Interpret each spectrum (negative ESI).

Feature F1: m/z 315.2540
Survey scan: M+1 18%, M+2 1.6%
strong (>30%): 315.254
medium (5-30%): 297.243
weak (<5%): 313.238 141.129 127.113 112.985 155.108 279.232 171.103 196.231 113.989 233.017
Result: Formula C18H36O4, ion [M-H]-. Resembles 9,10-Dihydroxystearic acid (OC(CCCCCCCC)C(O)CCCCCCCC(=O)O) but not peak for peak; possibly an isomer. Chain, branch and double-bond positions are not determined. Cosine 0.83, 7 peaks. It comes off at 8.7 min. Energy setting: 40.
Peak formulas, by exact mass: 127.113 = C8H15O-; 141.129 = C9H17O-; 155.108 = C9H15O2-; 171.103 = C9H15O3-; 279.232 = C18H31O2- (loss of 2 H2O); 297.243 = C18H33O3- (loss of H2O); 315.254 = C18H35O4- (precursor)

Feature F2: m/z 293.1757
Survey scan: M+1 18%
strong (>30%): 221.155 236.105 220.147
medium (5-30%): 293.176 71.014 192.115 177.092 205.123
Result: No annotation. It comes off at 7.4 min. Energy setting: 40.

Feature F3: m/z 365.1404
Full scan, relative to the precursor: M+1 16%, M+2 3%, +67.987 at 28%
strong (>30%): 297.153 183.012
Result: C17H26NaO5S-; most likely C16H26O3S as [M-H+HCOONa]-. No structure assigned. Class: Benzene and substituted derivatives. Another ion of the same compound would help confirm this. It comes off at 8.9 min. Energy setting: 40.
Peak formulas, by exact mass: 183.012 = C8H7O3S-; 297.153 = C16H25O3S- (loss of CHNaO2)

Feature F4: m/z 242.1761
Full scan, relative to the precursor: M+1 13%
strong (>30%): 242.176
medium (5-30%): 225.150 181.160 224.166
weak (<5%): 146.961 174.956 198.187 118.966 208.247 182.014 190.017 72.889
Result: C13H24NO3-; most likely C13H25NO3 as [M-H]-. No structure assigned. Class: Fatty Acyls. It comes off at 6.5 min. Energy setting: 40.
Peak formulas, by exact mass: 181.160 = C12H21O- (loss of CH3NO2); 198.187 = C12H24NO- (loss of CO2); 224.166 = C13H22NO2- (loss of H2O); 225.150 = C13H21O3- (loss of NH3); 242.176 = C13H24NO3- (precursor)
Candidates for C13H25NO3 [M-H]-, with the chance of each: 13-amino-13-oxotridecanoic acid, NC(=O)CCCCCCCCCCCC(=O)O (in silico) 0.17; something else 0.83

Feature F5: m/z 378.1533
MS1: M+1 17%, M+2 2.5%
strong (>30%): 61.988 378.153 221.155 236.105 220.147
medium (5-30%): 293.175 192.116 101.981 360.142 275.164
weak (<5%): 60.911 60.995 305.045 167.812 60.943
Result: No confident match or formula. It comes off at 7.4 min. Energy setting: 40.

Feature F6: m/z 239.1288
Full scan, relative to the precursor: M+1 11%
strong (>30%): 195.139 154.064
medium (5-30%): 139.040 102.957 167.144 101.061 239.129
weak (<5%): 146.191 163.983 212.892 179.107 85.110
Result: C13H19O4-; most likely C13H20O4 as [M-H]-. No structure assigned. It comes off at 7.4 min. Energy setting: 40.
Peak formulas, by exact mass: 101.061 = C5H9O2-; 139.040 = C7H7O3-; 154.064 = C8H10O3-•; 167.144 = C11H19O- (loss of C2O3); 195.139 = C12H19O2- (loss of CO2); 239.129 = C13H19O4- (precursor)
Candidates for C13H20O4 [M-H]-, with the chance of each: CC(C)CC(=O)C1=C(O)C(CC(C)C)OC1=O 0.07; CC(C)(C)C(=O)C1(O)OC(=O)C=C1C(C)(C)C (in silico) 0.07; something else 0.86

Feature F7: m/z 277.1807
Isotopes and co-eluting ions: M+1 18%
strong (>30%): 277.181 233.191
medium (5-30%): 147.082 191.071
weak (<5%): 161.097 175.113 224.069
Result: The ion is C17H25O3-. It comes off at 8.9 min. Energy setting: 40.
Peak formulas, by exact mass: 147.082 = C10H11O-; 161.097 = C11H13O-; 191.071 = C11H11O3- (loss of C6H14); 233.191 = C16H25O- (loss of CO2); 277.181 = C17H25O3- (precursor)

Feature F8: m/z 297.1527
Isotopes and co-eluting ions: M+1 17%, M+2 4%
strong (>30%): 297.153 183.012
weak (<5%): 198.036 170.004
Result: The ion is C16H25O3S-. It comes off at 8.9 min. Energy setting: 40.
Peak formulas, by exact mass: 183.012 = C8H7O3S-; 297.153 = C16H25O3S- (precursor)

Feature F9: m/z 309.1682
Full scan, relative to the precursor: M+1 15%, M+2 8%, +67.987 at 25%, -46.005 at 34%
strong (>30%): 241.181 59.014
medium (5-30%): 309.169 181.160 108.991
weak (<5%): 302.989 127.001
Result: The ion is C15H26NaO5-. Another ion of the same compound would help confirm this. It comes off at 8.6 min. Energy setting: 40.
Peak formulas, by exact mass: 59.014 = C2H3O2-; 108.991 = C3H2NaO3-; 181.160 = C12H21O-; 241.181 = C14H25O3- (loss of CHNaO2); 309.169 = C15H26NaO5- (precursor)

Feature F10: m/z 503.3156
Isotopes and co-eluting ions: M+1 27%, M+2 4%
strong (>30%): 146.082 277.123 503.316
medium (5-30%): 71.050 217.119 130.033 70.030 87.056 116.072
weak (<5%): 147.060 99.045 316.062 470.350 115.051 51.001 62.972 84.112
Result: C25H47N2O6S-; most likely C25H48N2O6S as [M-H]-. No structure assigned. Class: Fatty Acyls. It comes off at 9.0 min. Energy setting: 40.
Peak formulas, by exact mass: 70.030 = C3H4NO-; 71.050 = C4H7O-; 87.056 = C3H7N2O-; 116.072 = C5H10NO2-; 130.033 = C5H8NOS-; 146.082 = C6H12NO3-; 147.060 = C5H11N2OS-; 217.119 = C9H17N2O4-; 277.123 = C11H21N2O4S-; 503.316 = C25H47N2O6S- (precursor)
Candidates for C25H48N2O6S [M-H]-, with the chance of each: CCCCCCCCCCCCC(O)C(=O)SCCNC(=O)CCNC(=O)C(O)C(C)(C)CO (in silico) 0.05; CCCCCCCCCCCC(O)CC(=O)SCCNC(=O)CCNC(=O)C(O)C(C)(C)CO (in silico) 0.05; something else 0.90

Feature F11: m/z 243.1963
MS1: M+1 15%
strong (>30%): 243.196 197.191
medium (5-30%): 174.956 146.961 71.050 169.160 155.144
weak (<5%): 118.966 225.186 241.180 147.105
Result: The ion is C14H27O3-. Class: Fatty Acyls. It comes off at 8.6 min. Energy setting: 40.
Peak formulas, by exact mass: 71.050 = C4H7O-; 155.144 = C10H19O- (loss of C4H8O2); 169.160 = C11H21O- (loss of C3H6O2); 197.191 = C13H25O- (loss of CH2O2); 225.186 = C14H25O2- (loss of H2O); 243.196 = C14H27O3- (precursor)

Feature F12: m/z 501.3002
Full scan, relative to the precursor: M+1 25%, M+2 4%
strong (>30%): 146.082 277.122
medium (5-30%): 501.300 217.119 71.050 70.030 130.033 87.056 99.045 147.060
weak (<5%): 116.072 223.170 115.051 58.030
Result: Formula only (level 4): C25H46N2O6S, [M-H]-. It comes off at 8.7 min. Energy setting: 40.
Peak formulas, by exact mass: 70.030 = C3H4NO-; 71.050 = C4H7O-; 87.056 = C3H7N2O-; 99.045 = C5H7O2-; 130.033 = C5H8NOS-; 146.082 = C6H12NO3-; 147.060 = C5H11N2OS-; 217.119 = C9H17N2O4-; 277.122 = C11H21N2O4S-; 501.300 = C25H45N2O6S- (precursor)

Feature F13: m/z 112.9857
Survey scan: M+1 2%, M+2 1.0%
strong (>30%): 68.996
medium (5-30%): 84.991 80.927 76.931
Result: C2F3O2-; most likely C2HF3O2 as [M-H]-. No structure assigned. Class: Carboxylic acids and derivatives. It comes off at 6.6 min. Energy setting: 40.
Peak formulas, by exact mass: 68.996 = CF3- (loss of CO2); 84.991 = CF3O- (loss of CO)
Candidates for C2HF3O2 [M-H]-, with the chance of each: Trifluoroacetic acid, O=C(O)C(F)(F)F 0.41; 2,2-difluoro-2-hydroxyacetyl fluoride, O=C(F)C(O)(F)F 0.21; something else 0.38

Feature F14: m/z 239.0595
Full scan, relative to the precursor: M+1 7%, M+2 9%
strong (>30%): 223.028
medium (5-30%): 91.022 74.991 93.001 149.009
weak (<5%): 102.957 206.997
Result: Best formula C8H16O6S as [M-H]-; not identified further. It comes off at 7.6 min. Energy setting: 40.
Peak formulas, by exact mass: 74.991 = C2H3OS-; 91.022 = C3H7OS-; 93.001 = C2H5O2S-; 149.009 = C4H5O6- (loss of C4H10S); 223.028 = C7H11O6S- (loss of CH4)

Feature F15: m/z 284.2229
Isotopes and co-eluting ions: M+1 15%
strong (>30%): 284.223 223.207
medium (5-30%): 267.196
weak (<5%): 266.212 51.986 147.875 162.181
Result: C16H30NO3-; most likely C16H31NO3 as [M-H]-. No structure assigned. It comes off at 8.0 min. Energy setting: 40.
Peak formulas, by exact mass: 223.207 = C15H27O- (loss of CH3NO2); 267.196 = C16H27O3- (loss of NH3); 284.223 = C16H30NO3- (precursor)
Candidates for C16H31NO3 [M-H]-, with the chance of each: 16-amino-16-oxohexadecanoic acid, NC(=O)CCCCCCCCCCCCCCC(=O)O (in silico) 0.16; something else 0.84

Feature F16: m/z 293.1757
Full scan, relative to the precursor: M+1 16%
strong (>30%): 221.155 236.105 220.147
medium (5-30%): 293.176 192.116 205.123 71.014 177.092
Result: No confident match or formula. It comes off at 7.3 min. Energy setting: 40.

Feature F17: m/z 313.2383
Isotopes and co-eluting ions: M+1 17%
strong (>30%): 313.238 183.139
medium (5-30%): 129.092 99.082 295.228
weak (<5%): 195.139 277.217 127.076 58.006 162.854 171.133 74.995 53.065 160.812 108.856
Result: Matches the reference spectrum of FA 18:1;O2: C18H34O4, ion [M-H]-. Only the carbons, unsaturation and extra oxygens of the chain are known. Compound class: fatty acid. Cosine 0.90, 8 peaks. It comes off at 8.3 min. Energy setting: 40.
Peak formulas, by exact mass: 99.082 = C6H11O-; 127.076 = C7H11O2-; 129.092 = C7H13O2-; 183.139 = C11H19O2-; 195.139 = C12H19O2-; 277.217 = C18H29O2- (loss of 2 H2O); 295.228 = C18H31O3- (loss of H2O); 313.238 = C18H33O4- (precursor)

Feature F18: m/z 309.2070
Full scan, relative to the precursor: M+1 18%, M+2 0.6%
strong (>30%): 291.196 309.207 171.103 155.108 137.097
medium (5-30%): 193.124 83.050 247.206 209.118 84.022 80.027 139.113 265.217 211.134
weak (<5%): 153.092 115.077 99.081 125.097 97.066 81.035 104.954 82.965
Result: The ion is C18H29O4-. It comes off at 8.1 min. Energy setting: 40.
Peak formulas, by exact mass: 83.050 = C5H7O-; 115.077 = C6H11O2-; 137.097 = C9H13O-; 139.113 = C9H15O-; 153.092 = C9H13O2-; 155.108 = C9H15O2-; 171.103 = C9H15O3-; 193.124 = C12H17O2-; 209.118 = C12H17O3-; 211.134 = C12H19O3- (loss of C6H10O); 247.206 = C17H27O- (loss of CH2O3); 265.217 = C17H29O2- (loss of CO2); 291.196 = C18H27O3- (loss of H2O); 309.207 = C18H29O4- (precursor)

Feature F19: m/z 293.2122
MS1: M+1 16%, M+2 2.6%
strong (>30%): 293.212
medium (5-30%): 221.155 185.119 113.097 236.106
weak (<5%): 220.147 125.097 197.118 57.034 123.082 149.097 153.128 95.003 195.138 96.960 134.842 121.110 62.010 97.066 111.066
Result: The ion is C18H29O3-. It comes off at 8.9 min. Energy setting: 40.
Peak formulas, by exact mass: 57.034 = C3H5O-; 97.066 = C6H9O-; 113.097 = C7H13O-; 123.082 = C8H11O-; 125.097 = C8H13O-; 149.097 = C10H13O-; 153.128 = C10H17O-; 185.119 = C10H17O3-; 195.138 = C12H19O2- (loss of C6H10O); 197.118 = C11H17O3- (loss of C7H12); 220.147 = C14H20O2-•; 221.155 = C14H21O2- (loss of C4H8O); 293.212 = C18H29O3- (precursor)

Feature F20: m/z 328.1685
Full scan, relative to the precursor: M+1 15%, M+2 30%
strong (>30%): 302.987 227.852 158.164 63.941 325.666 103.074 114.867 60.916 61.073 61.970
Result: Not annotated. It comes off at 7.6 min. Energy setting: 40.

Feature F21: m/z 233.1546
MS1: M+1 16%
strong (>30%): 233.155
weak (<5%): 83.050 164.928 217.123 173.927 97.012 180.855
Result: The ion is C15H21O2-. It comes off at 8.6 min. Energy setting: 40.
Peak formulas, by exact mass: 83.050 = C5H7O-; 217.123 = C14H17O2- (loss of CH4); 233.155 = C15H21O2- (precursor)

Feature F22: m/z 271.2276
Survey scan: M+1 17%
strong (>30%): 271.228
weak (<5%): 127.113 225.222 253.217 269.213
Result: The ion is C16H31O3-. Class: Fatty Acyls. It comes off at 8.8 min. Energy setting: 40.
Peak formulas, by exact mass: 127.113 = C8H15O-; 225.222 = C15H29O- (loss of CH2O2); 253.217 = C16H29O2- (loss of H2O); 271.228 = C16H31O3- (precursor)

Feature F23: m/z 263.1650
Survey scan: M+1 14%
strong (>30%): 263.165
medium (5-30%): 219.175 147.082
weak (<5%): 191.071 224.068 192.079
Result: C16H23O3-; most likely C16H24O3 as [M-H]-. No structure assigned. Class: Benzene and substituted derivatives. It comes off at 8.4 min. Energy setting: 40.
Peak formulas, by exact mass: 147.082 = C10H11O-; 191.071 = C11H11O3- (loss of C5H12); 219.175 = C15H23O- (loss of CO2); 263.165 = C16H23O3- (precursor)
Candidates for C16H24O3 [M-H]-, with the chance of each: Cc1cc(C(C)(C)CC(C)(C)C)cc(C(=O)O)c1O 0.13; something else 0.87

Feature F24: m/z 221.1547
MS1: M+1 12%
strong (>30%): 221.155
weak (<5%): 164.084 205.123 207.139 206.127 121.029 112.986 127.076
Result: The ion is C14H21O2-. Class: Benzene and substituted derivatives. Possibly formed in the source. It comes off at 7.3 min. Energy setting: 40.
Peak formulas, by exact mass: 121.029 = C7H5O2-; 127.076 = C7H11O2- (loss of C7H10); 164.084 = C10H12O2-•; 205.123 = C13H17O2- (loss of CH4); 207.139 = C13H19O2- (loss of CH2); 221.155 = C14H21O2- (precursor)

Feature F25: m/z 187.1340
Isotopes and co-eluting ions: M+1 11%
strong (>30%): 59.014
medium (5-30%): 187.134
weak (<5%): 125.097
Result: The ion is C10H19O3-. It comes off at 7.0 min. Energy setting: 40.
Peak formulas, by exact mass: 59.014 = C2H3O2-; 187.134 = C10H19O3- (precursor)

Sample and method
Source: Mus musculus
MS platform: Thermo Q Exactive HF hybrid Orbitrap
Genotype: wild type
Treatment: cold exposure 4 C
Method: negative mode, BEH C18
Material: brown adipose tissue
Time: 2 days
Data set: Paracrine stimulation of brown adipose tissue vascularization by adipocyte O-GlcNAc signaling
